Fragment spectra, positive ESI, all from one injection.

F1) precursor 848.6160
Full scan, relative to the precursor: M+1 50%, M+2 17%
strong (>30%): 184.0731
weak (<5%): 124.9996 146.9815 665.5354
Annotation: Ion C49H87NO8P+, likely [M+H]+ of C49H86NO8P; structure open. Confidence 0.99. Observed at 820 s. Collision energy 30.
Fragment ions: 184.0731 C5H15NO4P+

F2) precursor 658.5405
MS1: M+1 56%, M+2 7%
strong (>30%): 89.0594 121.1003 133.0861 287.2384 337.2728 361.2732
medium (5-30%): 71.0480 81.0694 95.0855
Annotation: Ion C41H72NO5+, likely [M+NH4]+ of C41H68O5; structure open. Confidence 0.98. Observed at 820 s. Collision energy 30.
Fragment ions: 71.0480 C4H7O+; 81.0694 C6H9+; 95.0855 C7H11+; 121.1003 C9H13+; 337.2728 C21H37O3+; 361.2732 C23H37O3+

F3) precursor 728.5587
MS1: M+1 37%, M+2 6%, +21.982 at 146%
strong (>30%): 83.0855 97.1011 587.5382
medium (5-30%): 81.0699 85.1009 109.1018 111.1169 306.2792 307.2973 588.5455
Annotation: Ion C41H79NO7P+, likely [M+H]+ of C41H78NO7P; structure open. Likely class: Glycerophospholipids. Confidence 0.95. Observed at 822 s. Collision energy 30.
Fragment ions: 81.0699 C6H9+; 83.0855 C6H11+; 85.1009 C6H13+; 97.1011 C7H13+; 109.1018 C8H13+; 111.1169 C8H15+; 306.2792 C20H36NO+; 587.5382 C39H71O3+; 588.5455 C35H75NO3P+

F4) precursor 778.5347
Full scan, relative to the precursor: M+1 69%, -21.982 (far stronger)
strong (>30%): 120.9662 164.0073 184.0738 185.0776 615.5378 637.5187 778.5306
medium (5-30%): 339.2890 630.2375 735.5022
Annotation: Ion formula C42H78NNaO8P+; adduct and structure open. Confidence 0.94. Observed at 830 s. Collision energy 30.
Fragment ions: 164.0073 C2H8NNaO4P+; 339.2890 C21H39O3+; 637.5187 C38H72NO4P+•; 778.5306 C42H78NNaO8P+ precursor

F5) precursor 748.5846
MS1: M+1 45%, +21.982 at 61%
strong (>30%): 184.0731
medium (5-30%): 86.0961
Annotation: Fragments are those of a phosphatidylcholine. Mass fits PC 33:0, C41H82NO8P, as [M+H]+. Observed at 857 s. Collision energy 30.
Fragment ions: 86.0961 C5H12N+; 184.0731 C5H15NO4P+

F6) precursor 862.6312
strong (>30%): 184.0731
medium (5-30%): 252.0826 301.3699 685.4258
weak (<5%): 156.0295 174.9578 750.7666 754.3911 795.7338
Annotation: Level 3: PC 42:6 | C50H88NO8P | [M+H]+. Observed at 857 s. Collision energy 30.
Fragment ions: 156.0295 C6H6NO4+; 184.0731 C5H15NO4P+

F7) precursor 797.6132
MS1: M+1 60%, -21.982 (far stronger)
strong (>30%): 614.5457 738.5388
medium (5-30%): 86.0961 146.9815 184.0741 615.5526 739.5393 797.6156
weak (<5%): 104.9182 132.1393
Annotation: Ion C43H87N2NaO7P+, likely [M+Na]+ of C43H87N2O7P; structure open. Confidence 0.96. Observed at 859 s. Collision energy 30.
Fragment ions: 86.0961 C5H12N+; 146.9815 C2H5NaO4P+; 614.5457 C38H73NNaO3+; 738.5388 C40H78NNaO7P+ (loss of C3H9N); 797.6156 C43H87N2NaO7P+ precursor

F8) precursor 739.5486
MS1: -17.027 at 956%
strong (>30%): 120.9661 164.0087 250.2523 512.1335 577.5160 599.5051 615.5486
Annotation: Not annotated. Observed at 860 s. Collision energy 30.

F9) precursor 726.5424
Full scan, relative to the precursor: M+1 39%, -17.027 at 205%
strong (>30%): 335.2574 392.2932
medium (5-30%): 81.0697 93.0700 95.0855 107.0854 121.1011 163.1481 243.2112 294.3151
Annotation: Ion formula C41H77NO7P+; adduct and structure open. Likely class: Glycerophospholipids. Confidence 0.98. Observed at 866 s. Collision energy 30.
Fragment ions: 81.0697 C6H9+; 93.0700 C7H9+; 95.0855 C7H11+; 107.0854 C8H11+; 121.1011 C9H13+; 163.1481 C12H19+; 243.2112 C18H27+; 294.3151 C20H40N+; 335.2574 C21H35O3+; 392.2932 C27H38NO+

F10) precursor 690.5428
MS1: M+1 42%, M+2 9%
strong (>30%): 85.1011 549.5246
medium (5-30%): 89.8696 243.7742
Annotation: Ion formula C38H77NO7P+; adduct and structure open. Confidence 0.98. Observed at 866 s. Collision energy 30.
Fragment ions: 85.1011 C6H13+; 549.5246 C36H69O3+

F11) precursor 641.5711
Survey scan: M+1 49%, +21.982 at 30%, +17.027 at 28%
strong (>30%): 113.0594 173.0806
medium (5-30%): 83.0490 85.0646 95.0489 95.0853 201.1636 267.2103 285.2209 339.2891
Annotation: Ion formula probably C39H77O6+. This ion alone may not settle the call. Confidence 0.65. Observed at 867 s. Collision energy 30.
Fragment ions: 83.0490 C5H7O+; 85.0646 C5H9O+; 95.0489 C6H7O+; 95.0853 C7H11+; 113.0594 C6H9O2+; 173.0806 C8H13O4+; 201.1636 C15H21+; 267.2103 C20H27+; 285.2209 C20H29O+; 339.2891 C21H39O3+

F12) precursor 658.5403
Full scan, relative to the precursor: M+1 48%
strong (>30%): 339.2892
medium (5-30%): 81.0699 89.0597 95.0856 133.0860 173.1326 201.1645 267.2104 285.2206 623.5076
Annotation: Ion C41H72NO5+, likely [M+NH4]+ of C41H68O5; structure open. Likely class: Glycerolipids. Confidence 0.94. Observed at 871 s. Collision energy 30.
Fragment ions: 81.0699 C6H9+; 95.0856 C7H11+; 173.1326 C13H17+; 267.2104 C20H27+; 285.2206 C20H29O+; 339.2892 C21H39O3+

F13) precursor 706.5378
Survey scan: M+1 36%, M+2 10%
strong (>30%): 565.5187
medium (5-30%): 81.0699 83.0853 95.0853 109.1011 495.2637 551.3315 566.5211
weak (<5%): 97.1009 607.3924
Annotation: [M+H]+ of PE 33:0, C38H76NO8P (rule-based lipid annotation). Observed at 872 s. Collision energy 30.
Fragment ions: 81.0699 C6H9+; 83.0853 C6H11+; 95.0853 C7H11+; 97.1009 C7H13+; 109.1011 C8H13+; 565.5187 C36H69O4+

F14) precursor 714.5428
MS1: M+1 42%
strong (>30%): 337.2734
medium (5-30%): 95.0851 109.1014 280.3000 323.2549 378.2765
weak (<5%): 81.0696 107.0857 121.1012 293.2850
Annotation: Ion C40H77NO7P+, likely [M+H]+ of C40H76NO7P; structure open. Confidence 0.96. Observed at 872 s. Collision energy 30.
Fragment ions: 81.0696 C6H9+; 95.0851 C7H11+; 107.0857 C8H11+; 109.1014 C8H13+; 121.1012 C9H13+; 280.3000 C19H38N+; 337.2734 C21H37O3+; 378.2765 C19H41NO4P+

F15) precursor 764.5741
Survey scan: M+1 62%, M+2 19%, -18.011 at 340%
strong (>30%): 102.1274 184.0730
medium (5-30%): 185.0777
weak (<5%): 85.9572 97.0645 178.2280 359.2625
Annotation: Not annotated. Observed at 872 s. Collision energy 30.

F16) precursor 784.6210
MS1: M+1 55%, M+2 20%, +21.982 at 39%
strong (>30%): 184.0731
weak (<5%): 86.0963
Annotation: Ion formula C45H87NO7P+; adduct and structure open. Confidence 0.98. Observed at 874 s. Collision energy 30.
Fragment ions: 184.0731 C5H15NO4P+

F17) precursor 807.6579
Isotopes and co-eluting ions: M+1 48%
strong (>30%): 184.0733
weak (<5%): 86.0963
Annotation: Ion formula C44H92N2O8P+; adduct and structure open. Likely class: Glycerophospholipids. Confidence 1.00. Observed at 875 s. Collision energy 30.
Fragment ions: 184.0733 C5H15NO4P+

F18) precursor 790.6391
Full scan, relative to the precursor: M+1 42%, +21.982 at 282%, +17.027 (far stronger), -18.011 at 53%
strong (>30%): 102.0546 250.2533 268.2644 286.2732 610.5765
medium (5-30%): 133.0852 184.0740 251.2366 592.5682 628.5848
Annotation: Ion C44H88NO10+, likely [M+H]+ of C44H87NO10; structure open. Likely class: Fatty Acyls. Confidence 0.98. Observed at 875 s. Collision energy 30.
Fragment ions: 102.0546 C4H8NO2+; 250.2533 C17H32N+; 251.2366 C17H31O+; 286.2732 C17H36NO2+; 610.5765 C38H76NO4+; 628.5848 C38H78NO5+

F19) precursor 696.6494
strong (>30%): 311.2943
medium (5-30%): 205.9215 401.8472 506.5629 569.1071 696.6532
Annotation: Ion formula C43H86NO5+; adduct and structure open. Confidence 0.94. Observed at 883 s. Collision energy 30.
Ranked candidates for C43H86NO5 [M]+: 2-hydroxyethyl-methyl-bis(2-octadecanoyloxyethyl)azanium, CCCCCCCCCCCCCCCCCC(=O)OCC[N+](C)(CCO)CCOC(=O)CCCCCCCCCCCCCCCCC (0.21); not listed (0.79)
Fragment ions: 311.2943 C20H39O2+; 696.6532 C43H86NO5+ precursor

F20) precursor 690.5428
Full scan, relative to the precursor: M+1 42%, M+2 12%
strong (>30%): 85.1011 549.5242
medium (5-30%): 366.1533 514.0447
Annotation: Ion formula C38H77NO7P+; adduct and structure open. Likely class: Glycerophospholipids. Confidence 0.97. Observed at 890 s. Collision energy 30.
Fragment ions: 85.1011 C6H13+; 549.5242 C36H69O3+

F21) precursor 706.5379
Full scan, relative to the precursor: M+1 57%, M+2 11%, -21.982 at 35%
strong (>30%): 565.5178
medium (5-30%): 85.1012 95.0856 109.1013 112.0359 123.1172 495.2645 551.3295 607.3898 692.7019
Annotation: Lipid: PE 33:0 (C38H76NO8P, [M+H]+). Observed at 894 s. Collision energy 30.
Fragment ions: 85.1012 C6H13+; 95.0856 C7H11+; 109.1013 C8H13+; 123.1172 C9H15+; 565.5178 C36H69O4+

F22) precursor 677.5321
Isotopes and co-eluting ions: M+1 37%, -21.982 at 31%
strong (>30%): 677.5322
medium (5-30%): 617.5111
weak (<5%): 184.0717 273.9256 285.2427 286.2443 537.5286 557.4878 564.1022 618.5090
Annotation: Ion C39H74NaO7+, likely [M+Na]+ of C39H74O7; structure open. Confidence 0.96. Observed at 895 s. Collision energy 30.
Fragment ions: 285.2427 C17H33O3+; 557.4878 C35H66NaO3+; 617.5111 C37H70NaO5+ (loss of C2H4O2); 677.5322 C39H74NaO7+ precursor

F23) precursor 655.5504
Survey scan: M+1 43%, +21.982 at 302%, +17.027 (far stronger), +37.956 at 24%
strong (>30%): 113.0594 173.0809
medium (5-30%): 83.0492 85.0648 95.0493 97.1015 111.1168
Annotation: Ion C39H75O7+, likely [M+H]+ of C39H74O7; structure open. This ion alone may not settle the call. Confidence 0.90. Observed at 896 s. Collision energy 30.
Fragment ions: 83.0492 C5H7O+; 85.0648 C5H9O+; 95.0493 C6H7O+; 97.1015 C7H13+; 111.1168 C8H15+; 113.0594 C6H9O2+; 173.0809 C8H13O4+

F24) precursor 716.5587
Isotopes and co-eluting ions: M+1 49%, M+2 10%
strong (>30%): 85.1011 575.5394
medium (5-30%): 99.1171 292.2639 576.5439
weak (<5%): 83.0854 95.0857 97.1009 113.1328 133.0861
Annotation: Ion formula probably C40H79NO7P+. Observed at 897 s. Collision energy 30.
Fragment ions: 85.1011 C6H13+; 95.0857 C7H11+; 97.1009 C7H13+; 99.1171 C7H15+; 292.2639 C19H34NO+; 575.5394 C38H71O3+

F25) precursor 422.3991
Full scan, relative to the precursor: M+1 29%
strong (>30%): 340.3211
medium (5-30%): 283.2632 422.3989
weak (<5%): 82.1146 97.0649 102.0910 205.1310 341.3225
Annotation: Ion formula C27H52NO2+; adduct and structure open. Confidence 0.96. Observed at 898 s. Collision energy 30.
Fragment ions: 283.2632 C18H35O2+; 340.3211 C21H42NO2+ (loss of C6H10); 422.3989 C27H52NO2+ precursor

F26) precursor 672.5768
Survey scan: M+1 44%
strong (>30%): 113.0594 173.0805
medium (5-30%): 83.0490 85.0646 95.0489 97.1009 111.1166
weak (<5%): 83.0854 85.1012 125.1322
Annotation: Ion formula probably C39H78NO7+. Confidence 0.82. Observed at 899 s. Collision energy 30.
Fragment ions: 83.0490 C5H7O+; 83.0854 C6H11+; 85.0646 C5H9O+; 95.0489 C6H7O+; 97.1009 C7H13+; 111.1166 C8H15+; 113.0594 C6H9O2+; 173.0805 C8H13O4+

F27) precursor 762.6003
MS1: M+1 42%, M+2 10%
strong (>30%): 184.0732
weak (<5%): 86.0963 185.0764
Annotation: phosphatidylcholine; PC 34:0; C42H84NO8P; [M+H]+. Sum composition; the individual chains are not resolved. Observed at 901 s. Collision energy 30.
Fragment ions: 184.0732 C5H15NO4P+

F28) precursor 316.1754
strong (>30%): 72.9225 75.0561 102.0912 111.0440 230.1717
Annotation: Ion formula C15H26NO6+; adduct and structure open. This ion alone may not settle the call. Confidence 0.93. Observed at 914 s. Collision energy 30.
Fragment ions: 102.0912 C5H12NO+; 111.0440 C6H7O2+

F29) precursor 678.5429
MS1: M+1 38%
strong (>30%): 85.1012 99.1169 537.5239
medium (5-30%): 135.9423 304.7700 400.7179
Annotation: Ion formula C37H77NO7P+; adduct and structure open. Likely class: Glycerophospholipids. Confidence 0.99. Observed at 915 s. Collision energy 30.
Fragment ions: 85.1012 C6H13+; 99.1169 C7H15+; 537.5239 C35H69O3+

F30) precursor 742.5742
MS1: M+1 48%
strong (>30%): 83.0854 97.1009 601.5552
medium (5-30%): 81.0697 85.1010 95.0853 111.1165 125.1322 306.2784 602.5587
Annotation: Ion formula probably C42H81NO7P+. Observed at 916 s. Collision energy 30.
Fragment ions: 81.0697 C6H9+; 83.0854 C6H11+; 85.1010 C6H13+; 95.0853 C7H11+; 97.1009 C7H13+; 111.1165 C8H15+; 125.1322 C9H17+; 306.2784 C20H36NO+; 601.5552 C40H73O3+

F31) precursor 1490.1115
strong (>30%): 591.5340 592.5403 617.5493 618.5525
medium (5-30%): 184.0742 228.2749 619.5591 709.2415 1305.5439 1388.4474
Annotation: No annotation. Observed at 918 s. Collision energy 30.

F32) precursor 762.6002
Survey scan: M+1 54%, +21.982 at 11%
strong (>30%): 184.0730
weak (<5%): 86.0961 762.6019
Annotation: Level 3: PC 34:0 | C42H84NO8P | [M+H]+. Observed at 923 s. Collision energy 30.
Fragment ions: 184.0730 C5H15NO4P+; 762.6019 C42H85NO8P+ precursor

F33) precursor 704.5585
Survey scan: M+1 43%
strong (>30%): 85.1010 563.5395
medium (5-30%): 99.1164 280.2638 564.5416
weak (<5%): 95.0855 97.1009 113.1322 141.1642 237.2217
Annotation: Ion C39H79NO7P+, likely [M+H]+ of C39H78NO7P; structure open. Confidence 0.96. Observed at 925 s. Collision energy 30.
Fragment ions: 85.1010 C6H13+; 99.1164 C7H15+; 113.1322 C8H17+; 280.2638 C18H34NO+; 563.5395 C37H71O3+

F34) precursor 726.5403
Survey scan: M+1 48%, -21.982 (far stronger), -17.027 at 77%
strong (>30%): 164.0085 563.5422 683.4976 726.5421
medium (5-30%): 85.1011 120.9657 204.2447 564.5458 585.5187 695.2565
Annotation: Ion C39H78NNaO7P+, likely [M+Na]+ of C39H78NO7P; structure open. Confidence 0.94. Observed at 925 s. Collision energy 30.
Fragment ions: 85.1011 C6H13+; 164.0085 C2H8NNaO4P+; 683.4976 C37H73NaO7P+ (loss of C2H5N); 726.5421 C39H78NNaO7P+ precursor

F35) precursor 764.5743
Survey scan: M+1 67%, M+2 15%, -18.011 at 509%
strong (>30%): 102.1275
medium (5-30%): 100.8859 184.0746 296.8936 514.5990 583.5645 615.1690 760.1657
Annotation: Unassigned. Observed at 932 s. Collision energy 30.

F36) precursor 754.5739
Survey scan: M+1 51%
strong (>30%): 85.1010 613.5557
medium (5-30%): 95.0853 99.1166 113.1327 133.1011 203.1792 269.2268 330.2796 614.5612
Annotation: Ion C43H81NO7P+, likely [M+H]+ of C43H80NO7P; structure open. Confidence 0.94. Observed at 932 s. Collision energy 30.
Fragment ions: 85.1010 C6H13+; 95.0853 C7H11+; 99.1166 C7H15+; 113.1327 C8H17+; 133.1011 C10H13+; 203.1792 C15H23+; 269.2268 C20H29+; 330.2796 C22H36NO+; 613.5557 C41H73O3+

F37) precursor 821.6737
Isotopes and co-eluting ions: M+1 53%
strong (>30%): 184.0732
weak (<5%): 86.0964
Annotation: Ion formula C45H94N2O8P+; adduct and structure open. Confidence 0.98. Observed at 934 s. Collision energy 30.
Fragment ions: 184.0732 C5H15NO4P+

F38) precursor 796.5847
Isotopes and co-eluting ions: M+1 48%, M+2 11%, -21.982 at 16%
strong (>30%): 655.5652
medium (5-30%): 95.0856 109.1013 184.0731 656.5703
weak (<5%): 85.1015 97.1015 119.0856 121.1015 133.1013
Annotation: Ion formula C45H83NO8P+; adduct and structure open. Confidence 0.99. Observed at 937 s. Collision energy 30.
Fragment ions: 85.1015 C6H13+; 95.0856 C7H11+; 97.1015 C7H13+; 109.1013 C8H13+; 119.0856 C9H11+; 121.1015 C9H13+; 133.1013 C10H13+; 184.0731 C5H15NO4P+; 655.5652 C43H75O4+

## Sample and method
Organism: Caenorhabditis elegans
Instrument: Thermo Orbitrap ID-X Tribrid
Method: positive mode lipidomics, C18
Material: whole worms (day 1 adults)
Genotype: osm-8(dr170) mutant
Time: day 1 adult
Medium: NGM plates with OP50, 51 mM NaCl
Run details: sample source: C.Elegans tissue
Title: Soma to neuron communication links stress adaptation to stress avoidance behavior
